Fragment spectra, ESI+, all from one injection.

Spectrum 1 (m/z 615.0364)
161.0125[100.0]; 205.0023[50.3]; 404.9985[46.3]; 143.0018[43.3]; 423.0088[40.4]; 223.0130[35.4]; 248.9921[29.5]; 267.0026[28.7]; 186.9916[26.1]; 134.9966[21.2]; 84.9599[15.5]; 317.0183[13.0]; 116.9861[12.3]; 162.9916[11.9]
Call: Unknown. It comes off at 328 s.

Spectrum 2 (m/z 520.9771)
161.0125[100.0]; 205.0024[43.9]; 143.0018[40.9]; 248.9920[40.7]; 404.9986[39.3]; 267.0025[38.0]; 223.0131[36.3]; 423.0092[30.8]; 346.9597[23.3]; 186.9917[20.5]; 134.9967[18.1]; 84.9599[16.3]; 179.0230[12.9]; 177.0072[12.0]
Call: Unknown. It comes off at 342 s.

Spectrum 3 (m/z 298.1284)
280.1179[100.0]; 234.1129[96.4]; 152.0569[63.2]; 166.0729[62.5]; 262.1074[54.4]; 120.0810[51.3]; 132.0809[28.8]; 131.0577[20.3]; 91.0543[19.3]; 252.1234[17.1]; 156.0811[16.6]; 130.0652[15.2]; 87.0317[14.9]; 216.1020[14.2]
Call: Ion C14H20NO6+, likely [M+H]+ of C14H19NO6; structure open. Likely class: Carboxylic acids and derivatives. It comes off at 351 s.
Candidates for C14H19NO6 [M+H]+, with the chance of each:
- 0.17 O=C(O)C(Cc1ccccc1)NCC(=O)C(O)C(O)CO
- 0.14 O=C(O)C(Cc1ccccc1)NCC1(O)OCC(O)C1O
- 0.69 none of these
Peaks:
- 91.0543: C7H7+
- 120.0810: C8H10N+
- 130.0652: C9H8N+
- 132.0809: C9H10N+
- 156.0811: C11H10N+
- 216.1020: C13H14NO2+
- 234.1129: C13H16NO3+
- 252.1234: C13H18NO4+
- 262.1074: C14H16NO4+
- 280.1179: C14H18NO5+

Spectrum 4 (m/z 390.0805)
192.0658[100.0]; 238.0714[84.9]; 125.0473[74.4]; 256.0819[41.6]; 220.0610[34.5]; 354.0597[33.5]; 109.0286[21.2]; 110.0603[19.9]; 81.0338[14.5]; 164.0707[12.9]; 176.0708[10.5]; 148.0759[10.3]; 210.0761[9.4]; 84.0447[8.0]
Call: Ion C11H21NO12P+, likely [M+H]+ of C11H20NO12P; structure open. It comes off at 350 s.
Candidates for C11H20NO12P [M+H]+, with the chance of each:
- 0.12 O=C(O)CCC(NCC(=O)C(O)C(O)C(O)COP(=O)(O)O)C(=O)O (in silico)
- 0.88 none of these
Peaks:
- 81.0338: C5H5O+
- 84.0447: C4H6NO+
- 109.0286: C6H5O2+
- 110.0603: C6H8NO+
- 125.0473: C6H7NO2+•
- 148.0759: C9H10NO+
- 164.0707: C9H10NO2+
- 176.0708: C10H10NO2+
- 192.0658: C10H10NO3+
- 210.0761: C10H12NO4+
- 354.0597: C11H17NO10P+

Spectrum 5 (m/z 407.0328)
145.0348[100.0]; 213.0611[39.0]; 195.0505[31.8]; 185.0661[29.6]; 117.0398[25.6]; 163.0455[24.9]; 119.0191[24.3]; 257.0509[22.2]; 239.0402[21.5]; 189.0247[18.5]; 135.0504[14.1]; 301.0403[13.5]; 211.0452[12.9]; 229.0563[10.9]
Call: Unassigned. It comes off at 321 s.

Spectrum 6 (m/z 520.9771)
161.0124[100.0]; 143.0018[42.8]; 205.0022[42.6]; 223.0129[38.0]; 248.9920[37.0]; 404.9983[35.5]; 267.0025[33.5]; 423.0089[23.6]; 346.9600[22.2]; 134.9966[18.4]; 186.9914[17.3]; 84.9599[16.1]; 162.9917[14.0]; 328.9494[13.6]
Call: Unknown. It comes off at 333 s.

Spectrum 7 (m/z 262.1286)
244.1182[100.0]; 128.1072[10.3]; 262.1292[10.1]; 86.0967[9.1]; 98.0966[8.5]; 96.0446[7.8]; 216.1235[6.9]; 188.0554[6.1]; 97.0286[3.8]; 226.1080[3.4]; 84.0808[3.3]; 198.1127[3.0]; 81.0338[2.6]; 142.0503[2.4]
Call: Composition C11H20NO6+; not identified further. It comes off at 349 s.
Peaks:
- 86.0967: C5H12N+
- 96.0446: C5H6NO+
- 98.0966: C6H12N+
- 128.1072: C7H14NO+
- 188.0554: C7H10NO5+
- 216.1235: C10H18NO4+
- 244.1182: C11H18NO5+
- 262.1292: precursor

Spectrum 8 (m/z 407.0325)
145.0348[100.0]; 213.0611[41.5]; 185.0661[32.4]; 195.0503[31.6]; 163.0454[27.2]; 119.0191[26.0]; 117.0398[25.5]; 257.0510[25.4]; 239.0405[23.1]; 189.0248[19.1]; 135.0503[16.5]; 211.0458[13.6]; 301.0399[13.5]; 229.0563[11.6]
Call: Not annotated. It comes off at 331 s.

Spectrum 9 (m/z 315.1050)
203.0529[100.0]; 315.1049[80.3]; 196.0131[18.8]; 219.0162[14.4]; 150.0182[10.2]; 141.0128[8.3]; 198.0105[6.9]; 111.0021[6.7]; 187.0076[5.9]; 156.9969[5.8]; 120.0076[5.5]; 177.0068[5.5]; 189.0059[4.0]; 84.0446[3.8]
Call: Not annotated. It comes off at 324 s.

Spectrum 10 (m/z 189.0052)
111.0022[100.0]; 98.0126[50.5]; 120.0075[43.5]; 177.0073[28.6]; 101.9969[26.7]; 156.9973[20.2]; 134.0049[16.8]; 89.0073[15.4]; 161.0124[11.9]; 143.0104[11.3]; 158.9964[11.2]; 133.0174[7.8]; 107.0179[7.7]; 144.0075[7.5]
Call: Unknown. It comes off at 336 s.

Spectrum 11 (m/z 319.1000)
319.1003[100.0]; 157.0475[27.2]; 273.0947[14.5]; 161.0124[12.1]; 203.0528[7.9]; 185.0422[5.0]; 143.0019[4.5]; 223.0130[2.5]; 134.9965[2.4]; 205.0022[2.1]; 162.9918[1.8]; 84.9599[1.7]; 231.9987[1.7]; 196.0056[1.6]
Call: Ion C11H20NaO9+, likely [M+Na]+ of C11H20O9; structure open. It comes off at 319 s.
Peaks:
- 157.0475: C5H10NaO4+
- 185.0422: C6H10NaO5+
- 203.0528: C6H12NaO6+
- 273.0947: C10H18NaO7+
- 319.1003: precursor

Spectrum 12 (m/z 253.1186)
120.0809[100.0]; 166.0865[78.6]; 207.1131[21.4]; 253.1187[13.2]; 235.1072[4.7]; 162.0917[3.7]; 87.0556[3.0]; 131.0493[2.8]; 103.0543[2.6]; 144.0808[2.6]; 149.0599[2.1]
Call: Formula C12H16N2O4, ion [M+H]+. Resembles Ser-phe (N(C(=O)C(N)CO)C(Cc1ccccc1)C(=O)O) but not peak for peak; possibly an isomer. Class: Carboxylic acids and derivatives. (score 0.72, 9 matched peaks). It comes off at 323 s.
Peaks:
- 87.0556: C3H7N2O+
- 120.0809: C8H10N+
- 131.0493: C9H7O+
- 144.0808: C10H10N+
- 149.0599: C9H9O2+
- 162.0917: C10H12NO+
- 166.0865: C9H12NO2+
- 207.1131: C11H15N2O2+
- 235.1072: C12H15N2O3+
- 253.1187: precursor

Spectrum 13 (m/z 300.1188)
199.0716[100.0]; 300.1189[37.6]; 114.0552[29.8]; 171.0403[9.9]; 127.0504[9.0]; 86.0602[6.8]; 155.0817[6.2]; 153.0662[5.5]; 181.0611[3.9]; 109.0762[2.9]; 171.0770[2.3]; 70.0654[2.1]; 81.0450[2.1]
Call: Ion C12H18N3O6+, likely [M+H]+ of C12H17N3O6; structure open. Likely class: Carboxylic acids and derivatives. It comes off at 349 s.
Peaks:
- 86.0602: C4H8NO+
- 114.0552: C5H8NO2+
- 127.0504: C5H7N2O2+
- 153.0662: C7H9N2O2+
- 155.0817: C7H11N2O2+
- 171.0403: C6H7N2O4+
- 199.0716: C8H11N2O4+
- 300.1189: precursor

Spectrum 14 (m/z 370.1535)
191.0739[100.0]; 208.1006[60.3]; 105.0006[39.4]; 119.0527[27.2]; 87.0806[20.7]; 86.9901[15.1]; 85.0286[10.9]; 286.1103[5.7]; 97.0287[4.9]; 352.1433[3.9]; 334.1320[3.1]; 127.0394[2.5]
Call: Ion C14H28NO8S+, likely [M+H]+ of C14H27NO8S; structure open. It comes off at 323 s.
Peaks:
- 85.0286: C4H5O2+
- 86.9901: C3H3OS+
- 87.0806: C5H11O+
- 97.0287: C5H5O2+
- 105.0006: C3H5O2S+
- 119.0527: C5H11OS+
- 191.0739: C8H15O3S+
- 208.1006: C8H18NO3S+
- 286.1103: C13H20NO4S+

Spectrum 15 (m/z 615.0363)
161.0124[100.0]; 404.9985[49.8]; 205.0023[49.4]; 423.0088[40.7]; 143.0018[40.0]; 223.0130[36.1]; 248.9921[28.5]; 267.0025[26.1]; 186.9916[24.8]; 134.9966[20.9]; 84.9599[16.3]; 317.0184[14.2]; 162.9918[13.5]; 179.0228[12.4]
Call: No annotation. It comes off at 337 s.

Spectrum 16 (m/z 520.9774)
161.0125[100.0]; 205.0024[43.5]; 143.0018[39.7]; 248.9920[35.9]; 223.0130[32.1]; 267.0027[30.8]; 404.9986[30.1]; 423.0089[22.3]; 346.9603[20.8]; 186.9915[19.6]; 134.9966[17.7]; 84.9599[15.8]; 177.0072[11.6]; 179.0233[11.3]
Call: Unknown. It comes off at 313 s.

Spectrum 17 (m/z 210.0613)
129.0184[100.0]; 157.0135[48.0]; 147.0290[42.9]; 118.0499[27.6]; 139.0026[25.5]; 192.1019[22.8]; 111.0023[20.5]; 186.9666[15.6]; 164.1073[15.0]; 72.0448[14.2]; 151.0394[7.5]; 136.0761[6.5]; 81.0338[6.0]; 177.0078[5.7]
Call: Composition C6H12NO7+; not identified further. It comes off at 344 s.
Peaks:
- 81.0338: C5H5O+
- 129.0184: C5H5O4+
- 147.0290: C5H7O5+
- 157.0135: C6H5O5+

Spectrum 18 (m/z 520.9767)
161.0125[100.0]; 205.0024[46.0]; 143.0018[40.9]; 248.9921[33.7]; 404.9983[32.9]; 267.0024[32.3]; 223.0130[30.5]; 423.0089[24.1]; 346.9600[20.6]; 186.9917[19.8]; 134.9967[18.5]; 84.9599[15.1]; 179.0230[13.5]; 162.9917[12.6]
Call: Unknown. It comes off at 322 s.

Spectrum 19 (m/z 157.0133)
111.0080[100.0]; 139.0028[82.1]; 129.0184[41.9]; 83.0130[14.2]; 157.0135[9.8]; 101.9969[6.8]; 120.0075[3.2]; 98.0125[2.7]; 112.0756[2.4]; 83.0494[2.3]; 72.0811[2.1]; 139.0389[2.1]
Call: Composition C6H5O5+; not identified further. May be an in-source fragment. It comes off at 337 s.
Peaks:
- 83.0130: C4H3O2+
- 111.0080: C5H3O3+
- 129.0184: C5H5O4+
- 157.0135: precursor

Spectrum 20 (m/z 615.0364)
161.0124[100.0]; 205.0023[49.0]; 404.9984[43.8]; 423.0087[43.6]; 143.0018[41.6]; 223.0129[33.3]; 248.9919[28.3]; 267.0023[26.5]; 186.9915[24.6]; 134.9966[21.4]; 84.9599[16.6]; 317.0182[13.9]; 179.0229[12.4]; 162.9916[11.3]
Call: Unknown. It comes off at 319 s.

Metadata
Organism listed for the study: Solanum lycopersicum
MS platform: Q Exactive
Extract: methanol-water (1:1)
Method: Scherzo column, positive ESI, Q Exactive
Title: Tomato Endophyte Positive Mode
